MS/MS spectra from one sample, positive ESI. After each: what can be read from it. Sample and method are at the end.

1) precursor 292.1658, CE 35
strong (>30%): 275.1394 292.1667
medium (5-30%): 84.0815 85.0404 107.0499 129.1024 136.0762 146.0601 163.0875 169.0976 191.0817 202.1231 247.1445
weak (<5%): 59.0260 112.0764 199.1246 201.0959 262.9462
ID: Ion C15H22N3O3+, likely [M+H]+ of C15H21N3O3; structure open. Eluted at 14.6 min.
Fragment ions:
- 84.0815 C5H10N+
- 85.0404 C3H5N2O+
- 107.0499 C7H7O+
- 112.0764 C6H10NO+
- 129.1024 C6H13N2O+
- 136.0762 C8H10NO+
- 146.0601 C9H8NO+
- 163.0875 C9H11N2O+
- 169.0976 C8H13N2O2+
- 191.0817 C10H11N2O2+
- 199.1246 C13H15N2+ loss of C2H7NO3
- 202.1231 C13H16NO+ loss of C2H6N2O2
- 247.1445 C14H19N2O2+ loss of CH3NO
- 275.1394 C15H19N2O3+ loss of NH3
- 292.1667 precursor

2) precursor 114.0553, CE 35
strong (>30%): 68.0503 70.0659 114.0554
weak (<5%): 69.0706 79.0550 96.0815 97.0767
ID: Ion C5H8NO2+, likely [M+H]+ of C5H7NO2; structure open. Class: Carboxylic acids and derivatives. Eluted at 14.6 min.
Fragment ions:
- 68.0503 C4H6N+ loss of CH2O2
- 70.0659 C4H8N+ loss of CO2
- 114.0554 precursor
Structure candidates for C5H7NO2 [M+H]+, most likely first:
- 3,4-Dihydro-2H-pyrrole-5-carboxylic acid, O=C(O)C1=NCCC1 43%
- not listed 57%

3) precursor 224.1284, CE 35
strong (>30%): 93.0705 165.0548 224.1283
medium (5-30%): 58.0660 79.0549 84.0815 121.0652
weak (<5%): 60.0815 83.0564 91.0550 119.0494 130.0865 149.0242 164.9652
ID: Composition C12H18NO3+; not identified further. Eluted at 14.6 min.
Fragment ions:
- 58.0660 C3H8N+
- 60.0815 C3H10N+
- 79.0549 C6H7+
- 84.0815 C5H10N+
- 91.0550 C7H7+
- 93.0705 C7H9+
- 119.0494 C8H7O+
- 121.0652 C8H9O+
- 130.0865 C6H12NO2+ loss of C6H6O
- 165.0548 C9H9O3+ loss of C3H9N
- 224.1283 precursor

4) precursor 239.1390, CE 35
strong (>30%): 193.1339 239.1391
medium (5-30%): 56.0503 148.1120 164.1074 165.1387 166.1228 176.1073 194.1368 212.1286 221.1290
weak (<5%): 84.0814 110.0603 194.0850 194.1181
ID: Composition C12H19N2O3+; not identified further. Class: Carboxylic acids and derivatives. Eluted at 14.6 min.
Fragment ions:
- 56.0503 C3H6N+
- 148.1120 C10H14N+ loss of C2H5NO3
- 164.1074 C10H14NO+ loss of C2H5NO2
- 165.1387 C10H17N2+ loss of C2H2O3
- 166.1228 C10H16NO+ loss of C2H3NO2
- 176.1073 C11H14NO+ loss of CH5NO2
- 193.1339 C11H17N2O+ loss of CH2O2
- 194.1181 C11H16NO2+ loss of CH3NO
- 212.1286 C11H18NO3+ loss of HCN
- 221.1290 C12H17N2O2+ loss of H2O
- 239.1391 precursor

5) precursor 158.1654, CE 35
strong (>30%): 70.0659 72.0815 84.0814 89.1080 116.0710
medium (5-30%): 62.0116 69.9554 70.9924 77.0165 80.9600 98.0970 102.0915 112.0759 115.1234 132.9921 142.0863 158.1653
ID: Ion C8H20N3+, likely [M+H]+ of C8H19N3; structure open. Class: Organonitrogen compounds. Eluted at 14.6 min.
Fragment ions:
- 70.0659 C4H8N+ loss of C4H12N2
- 72.0815 C4H10N+ loss of C4H10N2
- 84.0814 C5H10N+ loss of C3H10N2
- 89.1080 C4H13N2+ loss of C4H7N
- 98.0970 C6H12N+ loss of C2H8N2
- 115.1234 C6H15N2+ loss of C2H5N
- 158.1653 precursor
Structure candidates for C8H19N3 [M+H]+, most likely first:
- NCC=CCNCCCCN (in silico) 15%
- CNCCCNCC=CCN (in silico) 3%
- not listed 82%

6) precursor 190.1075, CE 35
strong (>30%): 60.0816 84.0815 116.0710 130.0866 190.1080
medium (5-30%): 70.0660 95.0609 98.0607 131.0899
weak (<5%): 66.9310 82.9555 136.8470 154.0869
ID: Composition C8H16NO4+; not identified further. Eluted at 14.6 min.
Fragment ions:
- 60.0816 C3H10N+
- 70.0660 C4H8N+
- 84.0815 C5H10N+
- 98.0607 C5H8NO+ loss of C3H8O3
- 116.0710 C5H10NO2+ loss of C3H6O2
- 130.0866 C6H12NO2+ loss of C2H4O2
- 190.1080 precursor

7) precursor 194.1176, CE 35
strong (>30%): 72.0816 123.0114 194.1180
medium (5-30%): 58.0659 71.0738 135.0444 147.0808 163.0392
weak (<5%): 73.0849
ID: Composition C11H16NO2+; not identified further. Eluted at 14.6 min.
Fragment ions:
- 58.0659 C3H8N+
- 72.0816 C4H10N+
- 135.0444 C8H7O2+ loss of C3H9N
- 147.0808 C10H11O+ loss of CH5NO
- 194.1180 precursor

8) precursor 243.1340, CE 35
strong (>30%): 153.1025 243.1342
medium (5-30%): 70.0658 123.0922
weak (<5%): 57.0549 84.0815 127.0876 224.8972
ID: Composition C11H19N2O4+; not identified further. Eluted at 14.6 min.
Fragment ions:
- 70.0658 C4H8N+
- 84.0815 C5H10N+
- 123.0922 C7H11N2+
- 127.0876 C6H11N2O+
- 153.1025 C8H13N2O+ loss of C3H6O3
- 243.1342 precursor

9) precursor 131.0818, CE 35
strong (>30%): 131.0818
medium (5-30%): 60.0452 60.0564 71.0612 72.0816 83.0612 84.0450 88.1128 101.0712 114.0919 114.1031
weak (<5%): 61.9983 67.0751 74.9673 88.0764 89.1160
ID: Composition C5H11N2O2+; not identified further. Eluted at 14.6 min.
Fragment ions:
- 60.0452 C2H6NO+ loss of C3H5NO
- 71.0612 C3H7N2+ loss of C2H4O2
- 72.0816 C4H10N+ loss of CHNO2
- 83.0612 C4H7N2+ loss of CH4O2
- 84.0450 C4H6NO+ loss of CH5NO
- 88.0764 C4H10NO+ loss of HNCO
- 101.0712 C4H9N2O+ loss of CH2O
- 131.0818 precursor

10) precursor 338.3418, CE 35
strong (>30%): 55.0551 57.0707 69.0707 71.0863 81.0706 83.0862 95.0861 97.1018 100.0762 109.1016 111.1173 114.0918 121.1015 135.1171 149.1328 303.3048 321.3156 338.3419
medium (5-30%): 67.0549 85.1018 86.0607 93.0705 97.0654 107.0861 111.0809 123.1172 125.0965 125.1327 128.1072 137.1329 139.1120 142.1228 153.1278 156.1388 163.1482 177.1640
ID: Composition C22H44NO+; not identified further. Class: Fatty Acyls. Eluted at 14.6 min.
Fragment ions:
- 55.0551 C4H7+
- 57.0707 C4H9+
- 67.0549 C5H7+
- 69.0707 C5H9+
- 71.0863 C5H11+
- 81.0706 C6H9+
- 83.0862 C6H11+
- 85.1018 C6H13+
- 86.0607 C4H8NO+
- 93.0705 C7H9+
- 95.0861 C7H11+
- 97.0654 C6H9O+
- 97.1018 C7H13+
- 100.0762 C5H10NO+
- 107.0861 C8H11+
- 109.1016 C8H13+
- 111.0809 C7H11O+
- 111.1173 C8H15+
- 114.0918 C6H12NO+
- 121.1015 C9H13+
- 123.1172 C9H15+
- 125.0965 C8H13O+
- 125.1327 C9H17+
- 128.1072 C7H14NO+
- 135.1171 C10H15+
- 137.1329 C10H17+
- 139.1120 C9H15O+
- 142.1228 C8H16NO+
- 149.1328 C11H17+
- 153.1278 C10H17O+
- 156.1388 C9H18NO+
- 163.1482 C12H19+
- 177.1640 C13H21+
- 303.3048 C22H39+ loss of H2O + NH3
- 321.3156 C22H41O+ loss of NH3
- 338.3419 precursor

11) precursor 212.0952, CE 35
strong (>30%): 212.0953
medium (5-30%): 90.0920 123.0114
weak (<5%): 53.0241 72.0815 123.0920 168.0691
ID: Composition C7H18NO4S+; not identified further. Eluted at 14.7 min.
Fragment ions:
- 72.0815 C4H10N+
- 90.0920 C4H12NO+
- 123.0114 C3H7O3S+ loss of C4H11NO
- 168.0691 C5H14NO3S+ loss of C2H4O
- 212.0953 precursor

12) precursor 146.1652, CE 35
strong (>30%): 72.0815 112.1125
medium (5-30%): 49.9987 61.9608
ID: Ion C7H20N3+, likely [M+H]+ of C7H19N3; structure open. Class: Organonitrogen compounds. Eluted at 14.7 min.
Fragment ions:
- 72.0815 C4H10N+ loss of C3H10N2
Structure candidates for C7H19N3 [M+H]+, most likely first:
- spermidine, NCCCCNCCCN 30%
- N'-(1-aminopropan-2-yl)butane-1,4-diamine, CC(CN)NCCCCN 8%
- not listed 62%

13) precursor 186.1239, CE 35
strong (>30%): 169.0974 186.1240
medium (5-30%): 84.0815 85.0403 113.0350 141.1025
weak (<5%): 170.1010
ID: Unknown. Eluted at 14.7 min.

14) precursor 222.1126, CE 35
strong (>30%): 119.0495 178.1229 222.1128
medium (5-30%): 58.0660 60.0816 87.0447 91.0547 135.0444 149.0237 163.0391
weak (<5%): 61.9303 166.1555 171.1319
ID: Composition C12H16NO3+; not identified further. Eluted at 14.7 min.
Fragment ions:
- 58.0660 C3H8N+
- 60.0816 C3H10N+
- 87.0447 C4H7O2+
- 91.0547 C7H7+
- 119.0495 C8H7O+
- 135.0444 C8H7O2+ loss of C4H9NO
- 149.0237 C8H5O3+ loss of C4H11N
- 163.0391 C9H7O3+ loss of C3H9N
- 178.1229 C11H16NO+ loss of CO2
- 222.1128 precursor
Structure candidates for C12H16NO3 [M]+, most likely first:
- C[N+](C)(C)CC(=O)c1ccc(C(=O)O)cc1 (in silico) 9%
- C[N+](C)(C)C(C(=O)O)C(=O)c1ccccc1 (in silico) 7%
- not listed 84%

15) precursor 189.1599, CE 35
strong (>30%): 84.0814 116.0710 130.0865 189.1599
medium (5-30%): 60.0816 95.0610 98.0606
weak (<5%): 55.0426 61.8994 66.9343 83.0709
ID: Composition C9H21N2O2+; not identified further. Class: Carboxylic acids and derivatives. Eluted at 14.7 min.
Fragment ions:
- 60.0816 C3H10N+
- 84.0814 C5H10N+
- 95.0610 C5H7N2+ loss of C4H14O2
- 98.0606 C5H8NO+ loss of C4H13NO
- 116.0710 C5H10NO2+ loss of C4H11N
- 130.0865 C6H12NO2+ loss of C3H9N
- 189.1599 precursor

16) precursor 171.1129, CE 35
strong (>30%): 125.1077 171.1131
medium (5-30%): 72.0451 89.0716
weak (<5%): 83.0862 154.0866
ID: Ion C8H15N2O2+, likely [M+H]+ of C8H14N2O2; structure open. Class: Carboxylic acids and derivatives. Eluted at 14.7 min.
Fragment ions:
- 72.0451 C3H6NO+ loss of C5H9NO
- 83.0862 C6H11+ loss of C2H4N2O2
- 89.0716 C3H9N2O+ loss of C5H6O
- 125.1077 C7H13N2+ loss of CH2O2
- 154.0866 C8H12NO2+ loss of NH3
- 171.1131 precursor

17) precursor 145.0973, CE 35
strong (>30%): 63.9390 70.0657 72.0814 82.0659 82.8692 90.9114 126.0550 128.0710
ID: Composition C6H13N2O2+; not identified further. Eluted at 14.7 min.
Fragment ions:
- 70.0657 C4H8N+ loss of C2H5NO2
- 72.0814 C4H10N+ loss of C2H3NO2
- 82.0659 C5H8N+ loss of CH5NO2
- 128.0710 C6H10NO2+ loss of NH3
Structure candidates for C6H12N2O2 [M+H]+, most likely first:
- 2,6-diaminohex-4-enoic acid, NCC=CCC(N)C(=O)O 11%
- not listed 89%

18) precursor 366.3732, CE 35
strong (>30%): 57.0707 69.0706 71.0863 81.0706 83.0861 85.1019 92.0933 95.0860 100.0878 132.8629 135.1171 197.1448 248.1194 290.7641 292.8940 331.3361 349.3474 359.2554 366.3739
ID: Composition C24H48NO+; not identified further. Eluted at 14.7 min.
Fragment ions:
- 57.0707 C4H9+
- 69.0706 C5H9+
- 71.0863 C5H11+
- 81.0706 C6H9+
- 83.0861 C6H11+
- 85.1019 C6H13+
- 95.0860 C7H11+
- 135.1171 C10H15+
- 331.3361 C24H43+ loss of H2O + NH3
- 349.3474 C24H45O+ loss of NH3
- 366.3739 precursor

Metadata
Source: Bacteroides thetaiotaomicron
Acquired on: Thermo Q-Exactive HF
Sample: material: microbial cells; method: HILIC-HRMS; time: 24 h; strain: ATCC 29148; treatment: 13C-labelled inulin tracer
Title: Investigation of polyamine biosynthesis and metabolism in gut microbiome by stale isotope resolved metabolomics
